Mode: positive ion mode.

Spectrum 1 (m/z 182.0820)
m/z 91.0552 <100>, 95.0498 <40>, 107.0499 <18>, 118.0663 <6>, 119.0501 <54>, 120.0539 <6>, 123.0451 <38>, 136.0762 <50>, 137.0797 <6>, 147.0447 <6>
Neutral formula C9H11NO3 ([M+H]+); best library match Tyrosine, SMILES NC(Cc1ccc(O)cc1)C(=O)O. A positional isomer or stereoisomer could give the same spectrum. Observed at 21 s.

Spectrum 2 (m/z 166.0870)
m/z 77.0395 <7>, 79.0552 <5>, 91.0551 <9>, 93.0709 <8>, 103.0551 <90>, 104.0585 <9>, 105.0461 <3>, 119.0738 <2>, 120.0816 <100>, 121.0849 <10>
[M+H]+ of Phenylalanine (C9H11NO2); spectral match. NC(Cc1ccccc1)C(=O)O. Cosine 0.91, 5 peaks. Observed at 30 s.

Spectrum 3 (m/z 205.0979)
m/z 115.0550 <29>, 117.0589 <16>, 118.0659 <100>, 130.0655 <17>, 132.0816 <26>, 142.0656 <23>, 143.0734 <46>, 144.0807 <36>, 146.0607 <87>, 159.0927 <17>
Neutral formula C11H12N2O2 ([M+H]+); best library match Tryptophan, SMILES c1ccc2[nH]cc(CC(N)C(=O)O)c2c1. A positional isomer or stereoisomer could give the same spectrum. Observed at 55 s.

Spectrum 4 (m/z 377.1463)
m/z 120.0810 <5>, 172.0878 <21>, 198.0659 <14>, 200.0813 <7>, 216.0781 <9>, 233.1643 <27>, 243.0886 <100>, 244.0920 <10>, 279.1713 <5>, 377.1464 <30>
C17H20N4O6, seen as [M+H]+; assigned to Riboflavin, Cc1cc2nc3c(=O)[nH]c(=O)nc-3n(CC(O)C(O)C(O)CO)c2cc1C. Confidence 0.90. Observed at 199 s.
Structure candidates for C17H20N4O6 [M+H]+, most likely first: 90% Riboflavin, Cc1cc2nc3c(=O)[nH]c(=O)nc-3n(CC(O)C(O)C(O)CO)c2cc1C; 10% not listed

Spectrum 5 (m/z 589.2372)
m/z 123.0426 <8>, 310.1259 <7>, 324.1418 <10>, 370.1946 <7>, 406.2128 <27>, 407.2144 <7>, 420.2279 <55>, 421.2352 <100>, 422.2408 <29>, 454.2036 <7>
Unassigned. Observed at 318 s.

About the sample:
Organism listed for the study: Homo sapiens
MS platform: maXis
Study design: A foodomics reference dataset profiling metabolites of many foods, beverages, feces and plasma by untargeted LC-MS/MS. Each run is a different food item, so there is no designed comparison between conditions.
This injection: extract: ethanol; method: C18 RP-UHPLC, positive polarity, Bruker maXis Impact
Data set: CIAO C18-LC-MS/MS Positive Polarity
